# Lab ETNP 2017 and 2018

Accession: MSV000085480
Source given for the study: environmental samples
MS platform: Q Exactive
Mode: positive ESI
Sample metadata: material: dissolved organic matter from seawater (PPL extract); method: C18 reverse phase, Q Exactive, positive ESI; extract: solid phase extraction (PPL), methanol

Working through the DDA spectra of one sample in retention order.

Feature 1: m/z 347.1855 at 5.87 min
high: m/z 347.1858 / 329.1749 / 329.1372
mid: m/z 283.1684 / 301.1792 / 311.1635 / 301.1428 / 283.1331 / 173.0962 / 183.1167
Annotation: Ion formula C20H27O5+; adduct and structure open.
Annotated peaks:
173.0962: C12H13O+
183.1167: C14H15+
283.1331: C18H19O3+
283.1684: C19H23O2+
301.1428: C18H21O4+
301.1792: C19H25O3+
311.1635: C20H23O3+
329.1749: C20H25O4+
347.1858: C20H27O5+ (precursor)

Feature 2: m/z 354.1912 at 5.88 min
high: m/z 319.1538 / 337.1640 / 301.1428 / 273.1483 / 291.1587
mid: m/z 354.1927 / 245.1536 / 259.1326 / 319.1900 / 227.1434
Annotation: Ion C18H28NO6+, likely [M+NH4]+ of C18H24O6; structure open.
Annotated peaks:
227.1434: C16H19O+
245.1536: C16H21O2+
259.1326: C16H19O3+
273.1483: C17H21O3+
291.1587: C17H23O4+
301.1428: C18H21O4+
319.1538: C18H23O5+
337.1640: C18H25O6+
354.1927: C18H28NO6+ (precursor)

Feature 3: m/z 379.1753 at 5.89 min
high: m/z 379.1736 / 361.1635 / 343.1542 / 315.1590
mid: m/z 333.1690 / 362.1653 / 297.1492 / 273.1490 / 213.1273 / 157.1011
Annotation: Ion formula C20H27O7+; adduct and structure open.
Annotated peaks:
157.1011: C12H13+
213.1273: C15H17O+
273.1490: C17H21O3+
297.1492: C19H21O3+
315.1590: C19H23O4+
333.1690: C19H25O5+
343.1542: C20H23O5+
361.1635: C20H25O6+
379.1736: C20H27O7+ (precursor)

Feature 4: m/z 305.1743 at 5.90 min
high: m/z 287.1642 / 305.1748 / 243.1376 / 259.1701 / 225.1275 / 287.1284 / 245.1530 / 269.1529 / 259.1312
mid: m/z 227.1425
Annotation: Ion formula C18H25O4+; adduct and structure open.
Annotated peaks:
225.1275: C16H17O+
227.1425: C16H19O+
243.1376: C16H19O2+
245.1530: C16H21O2+
259.1701: C17H23O2+
269.1529: C18H21O2+
287.1642: C18H23O3+
305.1748: C18H25O4+ (precursor)

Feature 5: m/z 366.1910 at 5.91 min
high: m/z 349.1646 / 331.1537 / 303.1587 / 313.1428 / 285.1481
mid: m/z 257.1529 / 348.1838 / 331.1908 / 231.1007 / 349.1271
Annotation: Ion formula C19H28NO6+; adduct and structure open.
Annotated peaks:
231.1007: C14H15O3+
257.1529: C17H21O2+
285.1481: C18H21O3+
303.1587: C18H23O4+
313.1428: C19H21O4+
331.1537: C19H23O5+
349.1646: C19H25O6+

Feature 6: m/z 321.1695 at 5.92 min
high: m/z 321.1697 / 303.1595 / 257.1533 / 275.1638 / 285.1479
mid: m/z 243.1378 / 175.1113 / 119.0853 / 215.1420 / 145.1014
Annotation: Ion C18H25O5+, likely [M+H]+ of C18H24O5; structure open.
Annotated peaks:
119.0853: C9H11+
145.1014: C11H13+
175.1113: C12H15O+
243.1378: C16H19O2+
257.1533: C17H21O2+
275.1638: C17H23O3+
285.1479: C18H21O3+
303.1595: C18H23O4+
321.1697: C18H25O5+ (precursor)

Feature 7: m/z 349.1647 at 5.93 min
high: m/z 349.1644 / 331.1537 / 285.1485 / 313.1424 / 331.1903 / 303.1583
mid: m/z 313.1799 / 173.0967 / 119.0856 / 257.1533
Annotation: Ion formula C19H25O6+; adduct and structure open.
Annotated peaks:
119.0856: C9H11+
173.0967: C12H13O+
257.1533: C17H21O2+
285.1485: C18H21O3+
303.1583: C18H23O4+
313.1424: C19H21O4+
331.1537: C19H23O5+
349.1644: C19H25O6+ (precursor)

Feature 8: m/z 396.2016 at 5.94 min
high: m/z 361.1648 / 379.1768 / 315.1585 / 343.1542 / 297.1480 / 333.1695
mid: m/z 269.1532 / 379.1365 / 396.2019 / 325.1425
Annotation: Ion C20H30NO7+, likely [M+NH4]+ of C20H26O7; structure open.
Annotated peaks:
269.1532: C18H21O2+
297.1480: C19H21O3+
315.1585: C19H23O4+
325.1425: C20H21O4+
333.1695: C19H25O5+
343.1542: C20H23O5+
361.1648: C20H25O6+
396.2019: C20H30NO7+ (precursor)

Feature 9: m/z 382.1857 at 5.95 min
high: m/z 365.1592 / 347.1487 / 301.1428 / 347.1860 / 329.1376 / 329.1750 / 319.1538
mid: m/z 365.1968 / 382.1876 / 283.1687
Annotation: Ion C19H28NO7+, likely [M+NH4]+ of C19H24O7; structure open.
Annotated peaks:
301.1428: C18H21O4+
319.1538: C18H23O5+
329.1376: C19H21O5+
347.1487: C19H23O6+
365.1592: C19H25O7+
382.1876: C19H28NO7+ (precursor)

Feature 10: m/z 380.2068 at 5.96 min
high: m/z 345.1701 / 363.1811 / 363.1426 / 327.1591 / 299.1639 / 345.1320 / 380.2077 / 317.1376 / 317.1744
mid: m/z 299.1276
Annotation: Ion C20H30NO6+, likely [M+NH4]+ of C20H26O6; structure open.
Annotated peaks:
299.1276: C18H19O4+
299.1639: C19H23O3+
317.1376: C18H21O5+
317.1744: C19H25O4+
327.1591: C20H23O4+
345.1701: C20H25O5+
363.1811: C20H27O6+
380.2077: C20H30NO6+ (precursor)

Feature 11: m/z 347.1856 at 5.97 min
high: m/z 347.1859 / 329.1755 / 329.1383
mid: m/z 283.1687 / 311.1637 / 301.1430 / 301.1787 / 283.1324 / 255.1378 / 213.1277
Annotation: Ion formula C20H27O5+; adduct and structure open.
Annotated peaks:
213.1277: C15H17O+
255.1378: C17H19O2+
283.1324: C18H19O3+
283.1687: C19H23O2+
301.1430: C18H21O4+
301.1787: C19H25O3+
311.1637: C20H23O3+
329.1755: C20H25O4+
347.1859: C20H27O5+ (precursor)

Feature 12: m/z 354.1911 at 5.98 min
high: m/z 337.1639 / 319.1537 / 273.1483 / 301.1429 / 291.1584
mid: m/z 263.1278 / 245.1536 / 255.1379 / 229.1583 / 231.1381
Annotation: Ion C18H28NO6+, likely [M+NH4]+ of C18H24O6; structure open.
Annotated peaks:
229.1583: C16H21O+
231.1381: C15H19O2+
245.1536: C16H21O2+
255.1379: C17H19O2+
263.1278: C15H19O4+
273.1483: C17H21O3+
291.1584: C17H23O4+
301.1429: C18H21O4+
319.1537: C18H23O5+
337.1639: C18H25O6+

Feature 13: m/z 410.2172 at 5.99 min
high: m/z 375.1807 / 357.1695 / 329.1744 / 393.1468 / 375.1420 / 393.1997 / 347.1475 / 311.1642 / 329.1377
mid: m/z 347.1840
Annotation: Ion C21H32NO7+, likely [M+NH4]+ of C21H28O7; structure open.
Annotated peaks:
311.1642: C20H23O3+
329.1377: C19H21O5+
329.1744: C20H25O4+
347.1840: C20H27O5+
357.1695: C21H25O5+
375.1807: C21H27O6+

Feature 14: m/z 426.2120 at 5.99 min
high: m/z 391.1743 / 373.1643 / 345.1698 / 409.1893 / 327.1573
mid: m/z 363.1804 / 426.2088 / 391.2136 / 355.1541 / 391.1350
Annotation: Ion C21H32NO8+, likely [M+NH4]+ of C21H28O8; structure open.
Annotated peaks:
345.1698: C20H25O5+
355.1541: C21H23O5+
363.1804: C20H27O6+
373.1643: C21H25O6+
391.1743: C21H27O7+
426.2088: C21H32NO8+ (precursor)

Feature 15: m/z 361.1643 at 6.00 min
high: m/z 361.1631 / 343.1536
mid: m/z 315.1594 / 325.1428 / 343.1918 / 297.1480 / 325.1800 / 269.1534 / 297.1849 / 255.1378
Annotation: Ion formula C20H25O6+; adduct and structure open.
Annotated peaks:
255.1378: C17H19O2+
269.1534: C18H21O2+
297.1480: C19H21O3+
315.1594: C19H23O4+
325.1428: C20H21O4+
343.1536: C20H23O5+
361.1631: C20H25O6+ (precursor)

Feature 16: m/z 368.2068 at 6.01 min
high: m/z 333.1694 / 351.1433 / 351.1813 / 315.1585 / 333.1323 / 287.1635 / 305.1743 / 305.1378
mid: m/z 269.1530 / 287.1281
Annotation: Ion C19H30NO6+, likely [M+NH4]+ of C19H26O6; structure open.
Annotated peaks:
269.1530: C18H21O2+
287.1281: C17H19O4+
287.1635: C18H23O3+
305.1378: C17H21O5+
305.1743: C18H25O4+
315.1585: C19H23O4+
333.1694: C19H25O5+
351.1813: C19H27O6+

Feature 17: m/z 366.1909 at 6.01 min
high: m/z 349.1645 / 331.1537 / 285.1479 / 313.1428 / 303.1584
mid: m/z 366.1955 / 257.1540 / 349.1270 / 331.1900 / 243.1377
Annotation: Ion formula C19H28NO6+; adduct and structure open.
Annotated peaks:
243.1377: C16H19O2+
257.1540: C17H21O2+
285.1479: C18H21O3+
303.1584: C18H23O4+
313.1428: C19H21O4+
331.1537: C19H23O5+
349.1645: C19H25O6+
366.1955: C19H28NO6+ (precursor)

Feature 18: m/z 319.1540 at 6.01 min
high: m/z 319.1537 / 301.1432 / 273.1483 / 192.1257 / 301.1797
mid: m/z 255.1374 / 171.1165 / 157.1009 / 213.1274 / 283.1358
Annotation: Ion formula C18H23O5+; adduct and structure open. Possibly formed in the source.
Annotated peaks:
157.1009: C12H13+
171.1165: C13H15+
213.1274: C15H17O+
255.1374: C17H19O2+
273.1483: C17H21O3+
301.1432: C18H21O4+
319.1537: C18H23O5+ (precursor)

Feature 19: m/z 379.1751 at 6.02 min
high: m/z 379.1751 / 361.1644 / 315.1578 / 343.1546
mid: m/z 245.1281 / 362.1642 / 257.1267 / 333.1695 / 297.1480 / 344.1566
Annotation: Ion C20H27O7+, likely [M+H]+ of C20H26O7; structure open.
Annotated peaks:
297.1480: C19H21O3+
333.1695: C19H25O5+
343.1546: C20H23O5+
361.1644: C20H25O6+
379.1751: C20H27O7+ (precursor)

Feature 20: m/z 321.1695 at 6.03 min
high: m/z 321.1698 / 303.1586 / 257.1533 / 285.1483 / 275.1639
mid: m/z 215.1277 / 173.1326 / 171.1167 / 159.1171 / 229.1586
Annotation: Ion formula C18H25O5+; adduct and structure open.
Annotated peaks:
159.1171: C12H15+
171.1167: C13H15+
173.1326: C13H17+
215.1277: C11H19O4+
229.1586: C16H21O+
257.1533: C17H21O2+
275.1639: C17H23O3+
285.1483: C18H21O3+
303.1586: C18H23O4+
321.1698: C18H25O5+ (precursor)

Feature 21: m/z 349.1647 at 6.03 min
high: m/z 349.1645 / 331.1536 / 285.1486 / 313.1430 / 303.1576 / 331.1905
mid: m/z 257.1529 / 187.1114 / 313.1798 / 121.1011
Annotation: Ion formula C19H25O6+; adduct and structure open.
Annotated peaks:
121.1011: C9H13+
187.1114: C13H15O+
257.1529: C17H21O2+
285.1486: C18H21O3+
313.1430: C19H21O4+
331.1536: C19H23O5+
349.1645: C19H25O6+ (precursor)

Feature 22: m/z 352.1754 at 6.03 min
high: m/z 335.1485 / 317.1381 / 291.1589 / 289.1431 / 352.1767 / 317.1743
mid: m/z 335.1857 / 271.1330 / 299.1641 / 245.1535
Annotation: Ion C18H26NO6+, likely [M+NH4]+ of C18H22O6; structure open.
Annotated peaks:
245.1535: C16H21O2+
271.1330: C17H19O3+
289.1431: C17H21O4+
291.1589: C17H23O4+
317.1381: C18H21O5+
335.1485: C18H23O6+
352.1767: C18H26NO6+ (precursor)

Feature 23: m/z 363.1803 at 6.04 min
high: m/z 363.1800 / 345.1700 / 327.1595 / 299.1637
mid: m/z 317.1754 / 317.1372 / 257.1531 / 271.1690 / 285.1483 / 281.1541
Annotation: Ion formula C20H27O6+; adduct and structure open.
Annotated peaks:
257.1531: C17H21O2+
271.1690: C18H23O2+
281.1541: C19H21O2+
285.1483: C18H21O3+
299.1637: C19H23O3+
317.1372: C18H21O5+
317.1754: C19H25O4+
327.1595: C20H23O4+
345.1700: C20H25O5+
363.1800: C20H27O6+ (precursor)

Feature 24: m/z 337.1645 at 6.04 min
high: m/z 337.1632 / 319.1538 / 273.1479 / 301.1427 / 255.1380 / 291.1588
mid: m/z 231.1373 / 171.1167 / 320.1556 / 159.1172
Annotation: Ion formula C18H25O6+; adduct and structure open.
Annotated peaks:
159.1172: C12H15+
171.1167: C13H15+
231.1373: C15H19O2+
255.1380: C17H19O2+
273.1479: C17H21O3+
291.1588: C17H23O4+
301.1427: C18H21O4+
319.1538: C18H23O5+
337.1632: C18H25O6+ (precursor)

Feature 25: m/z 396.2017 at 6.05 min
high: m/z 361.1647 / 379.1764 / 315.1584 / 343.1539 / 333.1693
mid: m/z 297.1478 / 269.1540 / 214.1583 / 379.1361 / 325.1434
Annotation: Ion C20H30NO7+, likely [M+NH4]+ of C20H26O7; structure open.
Annotated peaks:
214.1583: C15H20N+
269.1540: C18H21O2+
297.1478: C19H21O3+
315.1584: C19H23O4+
325.1434: C20H21O4+
333.1693: C19H25O5+
343.1539: C20H23O5+
361.1647: C20H25O6+
379.1764: C20H27O7+

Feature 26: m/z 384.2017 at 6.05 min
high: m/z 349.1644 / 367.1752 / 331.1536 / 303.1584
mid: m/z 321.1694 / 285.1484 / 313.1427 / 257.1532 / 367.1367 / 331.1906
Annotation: Ion C19H30NO7+, likely [M+NH4]+ of C19H26O7; structure open.
Annotated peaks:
257.1532: C17H21O2+
285.1484: C18H21O3+
303.1584: C18H23O4+
313.1427: C19H21O4+
321.1694: C18H25O5+
331.1536: C19H23O5+
349.1644: C19H25O6+
367.1752: C19H27O7+

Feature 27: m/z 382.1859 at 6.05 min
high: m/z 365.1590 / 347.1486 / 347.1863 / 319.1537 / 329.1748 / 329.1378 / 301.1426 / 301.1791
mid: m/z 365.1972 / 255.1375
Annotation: Ion C19H28NO7+, likely [M+NH4]+ of C19H24O7; structure open.
Annotated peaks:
255.1375: C17H19O2+
301.1426: C18H21O4+
319.1537: C18H23O5+
329.1378: C19H21O5+
347.1486: C19H23O6+
365.1590: C19H25O7+

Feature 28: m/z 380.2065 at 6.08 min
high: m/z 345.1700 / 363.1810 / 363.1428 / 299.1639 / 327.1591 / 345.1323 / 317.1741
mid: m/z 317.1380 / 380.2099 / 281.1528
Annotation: Ion C20H30NO6+, likely [M+NH4]+ of C20H26O6; structure open.
Annotated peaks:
281.1528: C19H21O2+
299.1639: C19H23O3+
317.1380: C18H21O5+
317.1741: C19H25O4+
327.1591: C20H23O4+
345.1700: C20H25O5+
363.1810: C20H27O6+
380.2099: C20H30NO6+ (precursor)

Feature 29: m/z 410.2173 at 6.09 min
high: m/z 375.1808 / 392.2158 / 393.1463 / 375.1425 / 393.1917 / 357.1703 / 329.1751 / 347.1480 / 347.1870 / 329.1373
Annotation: Ion C21H32NO7+, likely [M+NH4]+ of C21H28O7; structure open.
Annotated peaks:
329.1373: C19H21O5+
329.1751: C20H25O4+
347.1480: C19H23O6+
357.1703: C21H25O5+
375.1808: C21H27O6+
393.1917: C21H29O7+

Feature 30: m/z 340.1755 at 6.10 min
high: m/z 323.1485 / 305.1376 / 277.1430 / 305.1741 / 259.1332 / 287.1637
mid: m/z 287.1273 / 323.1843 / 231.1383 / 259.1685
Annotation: Ion formula C17H26NO6+; adduct and structure open.
Annotated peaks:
231.1383: C15H19O2+
259.1332: C16H19O3+
277.1430: C16H21O4+
287.1273: C17H19O4+
305.1376: C17H21O5+
323.1485: C17H23O6+

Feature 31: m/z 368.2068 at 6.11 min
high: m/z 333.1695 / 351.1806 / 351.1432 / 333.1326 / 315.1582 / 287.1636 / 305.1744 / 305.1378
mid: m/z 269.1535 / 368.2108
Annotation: Ion C19H30NO6+, likely [M+NH4]+ of C19H26O6; structure open.
Annotated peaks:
269.1535: C18H21O2+
287.1636: C18H23O3+
305.1378: C17H21O5+
305.1744: C18H25O4+
315.1582: C19H23O4+
333.1695: C19H25O5+
351.1806: C19H27O6+
368.2108: C19H30NO6+ (precursor)

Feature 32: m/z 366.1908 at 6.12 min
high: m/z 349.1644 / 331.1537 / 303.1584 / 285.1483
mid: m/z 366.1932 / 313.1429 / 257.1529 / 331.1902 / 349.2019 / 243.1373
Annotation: Ion formula C19H28NO6+; adduct and structure open.
Annotated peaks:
243.1373: C16H19O2+
257.1529: C17H21O2+
285.1483: C18H21O3+
303.1584: C18H23O4+
313.1429: C19H21O4+
331.1537: C19H23O5+
349.1644: C19H25O6+
366.1932: C19H28NO6+ (precursor)

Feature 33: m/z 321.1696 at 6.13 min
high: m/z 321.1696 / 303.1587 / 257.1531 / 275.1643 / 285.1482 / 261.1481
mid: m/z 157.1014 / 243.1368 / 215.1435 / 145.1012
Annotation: Ion C18H25O5+, likely [M+H]+ of C18H24O5; structure open.
Annotated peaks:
145.1012: C11H13+
157.1014: C12H13+
215.1435: C15H19O+
257.1531: C17H21O2+
261.1481: C16H21O3+
275.1643: C17H23O3+
285.1482: C18H21O3+
303.1587: C18H23O4+
321.1696: C18H25O5+ (precursor)

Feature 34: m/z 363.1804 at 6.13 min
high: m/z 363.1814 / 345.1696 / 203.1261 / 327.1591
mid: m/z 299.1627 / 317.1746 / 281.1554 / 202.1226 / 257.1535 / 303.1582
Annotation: Ion C20H27O6+, likely [M+H]+ of C20H26O6; structure open.
Annotated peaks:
257.1535: C17H21O2+
303.1582: C18H23O4+
317.1746: C19H25O4+
327.1591: C20H23O4+
345.1696: C20H25O5+
363.1814: C20H27O6+ (precursor)

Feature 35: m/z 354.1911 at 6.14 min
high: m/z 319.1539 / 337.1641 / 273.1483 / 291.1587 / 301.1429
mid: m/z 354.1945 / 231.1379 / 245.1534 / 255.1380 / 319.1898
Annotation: Ion C18H28NO6+, likely [M+NH4]+ of C18H24O6; structure open.
Annotated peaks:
231.1379: C15H19O2+
245.1534: C16H21O2+
255.1380: C17H19O2+
273.1483: C17H21O3+
291.1587: C17H23O4+
301.1429: C18H21O4+
319.1539: C18H23O5+
337.1641: C18H25O6+
354.1945: C18H28NO6+ (precursor)

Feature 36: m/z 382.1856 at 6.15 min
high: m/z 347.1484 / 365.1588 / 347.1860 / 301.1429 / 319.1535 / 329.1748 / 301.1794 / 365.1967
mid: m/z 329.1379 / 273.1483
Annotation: Ion C19H28NO7+, likely [M+NH4]+ of C19H24O7; structure open.
Annotated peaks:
273.1483: C17H21O3+
301.1429: C18H21O4+
319.1535: C18H23O5+
329.1379: C19H21O5+
347.1484: C19H23O6+
365.1588: C19H25O7+

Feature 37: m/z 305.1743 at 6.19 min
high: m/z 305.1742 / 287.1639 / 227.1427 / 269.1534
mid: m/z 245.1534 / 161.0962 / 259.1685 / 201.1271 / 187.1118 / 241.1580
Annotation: Ion formula C18H25O4+; adduct and structure open.
Annotated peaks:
161.0962: C11H13O+
187.1118: C13H15O+
201.1271: C14H17O+
227.1427: C16H19O+
241.1580: C17H21O+
245.1534: C16H21O2+
259.1685: C17H23O2+
269.1534: C18H21O2+
287.1639: C18H23O3+
305.1742: C18H25O4+ (precursor)

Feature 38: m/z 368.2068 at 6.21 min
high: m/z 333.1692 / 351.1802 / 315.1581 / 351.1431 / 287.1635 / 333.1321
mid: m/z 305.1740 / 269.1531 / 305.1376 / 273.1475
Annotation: Ion C19H30NO6+, likely [M+NH4]+ of C19H26O6; structure open.
Annotated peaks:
269.1531: C18H21O2+
287.1635: C18H23O3+
305.1376: C17H21O5+
305.1740: C18H25O4+
315.1581: C19H23O4+
333.1692: C19H25O5+
351.1802: C19H27O6+
